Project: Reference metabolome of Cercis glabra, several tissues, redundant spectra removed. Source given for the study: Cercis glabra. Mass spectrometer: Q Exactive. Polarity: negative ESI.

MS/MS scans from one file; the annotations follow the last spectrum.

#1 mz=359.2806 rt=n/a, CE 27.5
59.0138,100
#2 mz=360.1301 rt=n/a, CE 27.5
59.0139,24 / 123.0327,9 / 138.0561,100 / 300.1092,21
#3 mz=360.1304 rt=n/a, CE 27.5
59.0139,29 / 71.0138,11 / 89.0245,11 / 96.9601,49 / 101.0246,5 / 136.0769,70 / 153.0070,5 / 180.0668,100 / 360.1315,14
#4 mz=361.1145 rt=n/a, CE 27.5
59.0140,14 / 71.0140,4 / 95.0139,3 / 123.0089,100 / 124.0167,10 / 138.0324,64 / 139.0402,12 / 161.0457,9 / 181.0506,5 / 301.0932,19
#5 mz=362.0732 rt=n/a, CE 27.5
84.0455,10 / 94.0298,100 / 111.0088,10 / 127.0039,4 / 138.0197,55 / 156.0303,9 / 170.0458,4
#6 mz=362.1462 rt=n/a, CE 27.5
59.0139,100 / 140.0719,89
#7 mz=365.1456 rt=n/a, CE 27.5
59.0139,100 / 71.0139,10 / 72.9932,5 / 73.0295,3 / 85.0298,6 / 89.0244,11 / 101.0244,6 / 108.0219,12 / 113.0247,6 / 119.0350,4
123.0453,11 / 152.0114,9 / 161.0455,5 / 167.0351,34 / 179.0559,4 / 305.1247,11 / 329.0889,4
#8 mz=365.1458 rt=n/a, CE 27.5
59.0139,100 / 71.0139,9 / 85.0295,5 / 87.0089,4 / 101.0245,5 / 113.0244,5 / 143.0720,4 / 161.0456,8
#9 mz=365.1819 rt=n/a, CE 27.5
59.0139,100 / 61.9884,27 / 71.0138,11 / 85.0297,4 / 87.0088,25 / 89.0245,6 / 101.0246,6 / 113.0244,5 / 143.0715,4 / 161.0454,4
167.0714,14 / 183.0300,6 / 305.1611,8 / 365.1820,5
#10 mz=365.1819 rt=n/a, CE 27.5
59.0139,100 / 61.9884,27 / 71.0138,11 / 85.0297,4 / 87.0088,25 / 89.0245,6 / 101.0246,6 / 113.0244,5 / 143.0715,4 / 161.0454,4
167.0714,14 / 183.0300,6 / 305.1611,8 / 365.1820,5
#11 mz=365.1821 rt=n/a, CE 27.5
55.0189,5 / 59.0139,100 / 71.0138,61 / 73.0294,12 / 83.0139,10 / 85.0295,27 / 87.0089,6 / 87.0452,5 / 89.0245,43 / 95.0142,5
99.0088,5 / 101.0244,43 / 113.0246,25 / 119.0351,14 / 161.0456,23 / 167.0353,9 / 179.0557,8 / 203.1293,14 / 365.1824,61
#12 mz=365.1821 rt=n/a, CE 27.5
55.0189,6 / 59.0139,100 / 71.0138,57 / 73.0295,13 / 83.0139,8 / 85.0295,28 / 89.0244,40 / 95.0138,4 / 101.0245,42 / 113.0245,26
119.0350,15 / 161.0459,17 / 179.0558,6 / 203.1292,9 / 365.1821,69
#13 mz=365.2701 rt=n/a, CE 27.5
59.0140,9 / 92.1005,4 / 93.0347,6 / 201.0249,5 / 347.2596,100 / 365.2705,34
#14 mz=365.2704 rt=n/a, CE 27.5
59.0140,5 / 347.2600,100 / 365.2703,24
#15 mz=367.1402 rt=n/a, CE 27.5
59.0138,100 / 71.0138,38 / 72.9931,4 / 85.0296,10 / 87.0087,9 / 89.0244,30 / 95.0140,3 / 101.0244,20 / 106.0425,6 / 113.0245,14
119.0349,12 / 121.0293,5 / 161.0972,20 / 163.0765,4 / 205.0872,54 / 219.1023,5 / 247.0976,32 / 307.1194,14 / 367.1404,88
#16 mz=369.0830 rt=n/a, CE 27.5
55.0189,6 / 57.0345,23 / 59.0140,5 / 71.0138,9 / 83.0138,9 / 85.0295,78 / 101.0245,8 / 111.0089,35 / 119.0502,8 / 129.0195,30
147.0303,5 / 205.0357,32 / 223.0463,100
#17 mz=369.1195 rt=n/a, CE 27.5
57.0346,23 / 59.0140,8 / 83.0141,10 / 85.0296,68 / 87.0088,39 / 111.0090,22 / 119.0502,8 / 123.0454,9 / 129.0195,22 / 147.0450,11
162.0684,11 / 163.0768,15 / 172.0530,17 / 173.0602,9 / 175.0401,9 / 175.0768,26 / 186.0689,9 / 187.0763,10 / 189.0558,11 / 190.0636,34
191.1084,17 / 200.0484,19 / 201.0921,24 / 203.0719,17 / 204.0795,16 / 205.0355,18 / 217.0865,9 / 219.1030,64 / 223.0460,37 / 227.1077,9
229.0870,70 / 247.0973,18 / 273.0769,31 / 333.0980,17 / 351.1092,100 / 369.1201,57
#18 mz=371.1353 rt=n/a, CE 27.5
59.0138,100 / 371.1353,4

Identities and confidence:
1 (359.2806): Composition C20H39O5-; not identified further. (p = 0.97).
Peaks:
  59.0138: C2H3O2-
2 (360.1301): Composition C15H22NO9-; not identified further.
Peaks:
  300.1092: C13H18NO7- (loss of C2H4O2)
  138.0561: C7H8NO2-
  59.0139: C2H3O2-
3 (360.1304): Ion C15H22NO9-, likely [M-H]- of C15H23NO9; structure open.
Peaks:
  360.1315: precursor
  180.0668: C9H10NO3- (loss of C6H12O6)
  136.0769: C8H10NO-
  101.0246: C4H5O3-
  89.0245: C3H5O3-
  71.0138: C3H3O2-
  59.0139: C2H3O2-
4 (361.1145): Ion C15H21O10-, likely [M+CH3COO]- of C13H18O8; structure open. Likely class: Organooxygen compounds. (p = 0.99).
Peaks:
  301.0932: C13H17O8- (loss of C2H4O2)
  181.0506: C9H9O4- (loss of C6H12O6)
  161.0457: C6H9O5-
  139.0402: C7H7O3-
  138.0324: C7H6O3-•
  59.0140: C2H3O2-
5 (362.0732): Formula only (level 4): C13H17NO11, [M-H]-.
Peaks:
  170.0458: C7H8NO4- (loss of C6H8O7)
  156.0303: C6H6NO4-
  138.0197: C6H4NO3-
  111.0088: C5H3O3-
  94.0298: C5H4NO-
  84.0455: C4H6NO-
6 (362.1462): Composition C15H24NO9-; not identified further.
Peaks:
  140.0719: C7H10NO2-
  59.0139: C2H3O2-
7 (365.1456): Composition C15H25O10-; not identified further. (p = 0.99).
Peaks:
  305.1247: C13H21O8- (loss of C2H4O2)
  167.0351: C8H7O4- (loss of C7H18O6)
  161.0455: C6H9O5-
  123.0453: C7H7O2-
  119.0350: C4H7O4-
  113.0247: C5H5O3-
  108.0219: C6H4O2-•
  101.0244: C4H5O3-
  89.0244: C3H5O3-
  85.0298: C4H5O2-
  72.9932: C2HO3-
  71.0139: C3H3O2-
  59.0139: C2H3O2-
8 (365.1458): Composition C15H25O10-; not identified further. (p = 0.99).
Peaks:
  161.0456: C6H9O5-
  113.0244: C5H5O3-
  101.0245: C4H5O3-
  85.0295: C4H5O2-
  71.0139: C3H3O2-
  59.0139: C2H3O2-
9 (365.1819): Level 3: related to the [M+CH3COO]- ion of 2-(hydroxymethyl)-6-[[(1R,4S)-2,2,4-trimethyl-3-oxabicyclo[2.2.2]octan-5-yl]oxy]oxane-3,4,5-triol, CC1(C)OC2(C)CCC1CC2OC1OC(CO)C(O)C(O)C1O, with -C2H2 (-26.0157 Da). Likely C14H26O7, observed as [M+CH3COO]-. The formula is firmer than the structure.
Peaks:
  365.1820: precursor
  305.1611: C14H25O7- (loss of C2H4O2)
  161.0454: C6H9O5-
  113.0244: C5H5O3-
  101.0246: C4H5O3-
  89.0245: C3H5O3-
  87.0088: C3H3O3-
  85.0297: C4H5O2-
  71.0138: C3H3O2-
  59.0139: C2H3O2-
10 (365.1819): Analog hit: 2-(hydroxymethyl)-6-[[(1R,4S)-2,2,4-trimethyl-3-oxabicyclo[2.2.2]octan-5-yl]oxy]oxane-3,4,5-triol | CC1(C)OC2(C)CCC1CC2OC1OC(CO)C(O)C(O)C1O | [M+CH3COO]- | delta -26.0157 | -C2H2. Likely C14H26O7, observed as [M+CH3COO]-. The link is tentative.
Peaks:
  365.1820: precursor
  305.1611: C14H25O7- (loss of C2H4O2)
  161.0454: C6H9O5-
  113.0244: C5H5O3-
  101.0246: C4H5O3-
  89.0245: C3H5O3-
  87.0088: C3H3O3-
  85.0297: C4H5O2-
  71.0138: C3H3O2-
  59.0139: C2H3O2-
11 (365.1821): Ion C16H29O9-, likely [M-H]- of C16H30O9; structure open. Likely class: Fatty Acyls.
Peaks:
  365.1824: precursor
  203.1293: C10H19O4- (loss of C6H10O5)
  179.0557: C6H11O6- (loss of C10H18O3)
  167.0353: C8H7O4- (loss of C8H22O5)
  161.0456: C6H9O5-
  119.0351: C4H7O4-
  113.0246: C5H5O3-
  101.0244: C4H5O3-
  99.0088: C4H3O3-
  95.0142: C5H3O2-
  89.0245: C3H5O3-
  87.0452: C4H7O2-
  87.0089: C3H3O3-
  85.0295: C4H5O2-
  83.0139: C4H3O2-
  73.0294: C3H5O2-
  71.0138: C3H3O2-
  59.0139: C2H3O2-
  55.0189: C3H3O-
12 (365.1821): Ion C16H29O9-, likely [M-H]- of C16H30O9; structure open. (p = 0.96).
Peaks:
  365.1821: precursor
  203.1292: C10H19O4- (loss of C6H10O5)
  179.0558: C6H11O6- (loss of C10H18O3)
  161.0459: C6H9O5-
  119.0350: C4H7O4-
  113.0245: C5H5O3-
  101.0245: C4H5O3-
  95.0138: C5H3O2-
  89.0244: C3H5O3-
  85.0295: C4H5O2-
  83.0139: C4H3O2-
  73.0295: C3H5O2-
  71.0138: C3H3O2-
  59.0139: C2H3O2-
  55.0189: C3H3O-
13 (365.2701): Composition C22H37O4-; not identified further. (p = 0.99).
Peaks:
  365.2705: precursor
  347.2596: C22H35O3- (loss of H2O)
  93.0347: C6H5O-
  59.0140: C2H3O2-
14 (365.2704): Composition C22H37O4-; not identified further. (p = 0.99).
Peaks:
  365.2703: precursor
  347.2600: C22H35O3- (loss of H2O)
  59.0140: C2H3O2-
15 (367.1402): Composition C18H23O8-; not identified further.
Peaks:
  367.1404: precursor
  307.1194: C16H19O6- (loss of C2H4O2)
  247.0976: C14H15O4- (loss of C4H8O4)
  219.1023: C13H15O3- (loss of C5H8O5)
  205.0872: C12H13O3- (loss of C6H10O5)
  161.0972: C11H13O-
  121.0293: C7H5O2-
  119.0349: C4H7O4-
  113.0245: C5H5O3-
  101.0244: C4H5O3-
  89.0244: C3H5O3-
  87.0087: C3H3O3-
  85.0296: C4H5O2-
  71.0138: C3H3O2-
  59.0138: C2H3O2-
16 (369.0830): Ion C16H17O10-, likely [M-H]- of C16H18O10; structure open.
Peaks:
  223.0463: C7H11O8- (loss of C9H6O2)
  205.0357: C7H9O7- (loss of C9H8O3)
  147.0303: C5H7O5-
  129.0195: C5H5O4-
  119.0502: C8H7O-
  111.0089: C5H3O3-
  101.0245: C4H5O3-
  85.0295: C4H5O2-
  83.0138: C4H3O2-
  71.0138: C3H3O2-
  59.0140: C2H3O2-
  57.0345: C3H5O-
  55.0189: C3H3O-
Possible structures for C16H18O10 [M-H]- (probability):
  COC(C(O)C(=O)O)C(O)C(OC(=O)C=Cc1ccc(O)cc1)C(=O)O (in silico), p=0.09
  COC(C(OC(=O)C=Cc1ccc(O)cc1)C(=O)O)C(O)C(O)C(=O)O (in silico), p=0.04
  other, p=0.87
17 (369.1195): Ion C17H21O9-, likely [M-H]- of C17H22O9; structure open.
Peaks:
  369.1201: precursor
  351.1092: C17H19O8- (loss of H2O)
  333.0980: C17H17O7- (loss of 2 H2O)
  273.0769: C15H13O5- (loss of C2H8O4)
  247.0973: C14H15O4- (loss of C3H6O5)
  229.0870: C14H13O3- (loss of C3H8O6)
  227.1077: C15H15O2- (loss of C2H6O7)
  223.0460: C7H11O8- (loss of C10H10O)
  219.1030: C13H15O3- (loss of C4H6O6)
  217.0865: C13H13O3- (loss of C4H8O6)
  205.0355: C7H9O7- (loss of C10H12O2)
  204.0795: C12H12O3-•
  203.0719: C12H11O3- (loss of C5H10O6)
  201.0921: C13H13O2- (loss of C4H8O7)
  200.0484: C12H8O3-•
  191.1084: C12H15O2- (loss of C5H6O7)
  190.0636: C11H10O3-•
  189.0558: C11H9O3- (loss of C6H12O6)
  187.0763: C12H11O2- (loss of C5H10O7)
  175.0768: C11H11O2- (loss of C6H10O7)
  175.0401: C10H7O3- (loss of C7H14O6)
  173.0602: C11H9O2- (loss of C6H12O7)
  172.0530: C11H8O2-•
  163.0768: C10H11O2-
  162.0684: C10H10O2-•
  147.0450: C9H7O2-
  129.0195: C5H5O4-
  123.0454: C7H7O2-
  119.0502: C8H7O-
  111.0090: C5H3O3-
  87.0088: C3H3O3-
  85.0296: C4H5O2-
  83.0141: C4H3O2-
  59.0140: C2H3O2-
  57.0346: C3H5O-
18 (371.1353): Composition C17H23O9-; not identified further.
Peaks:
  371.1353: precursor
  59.0138: C2H3O2-
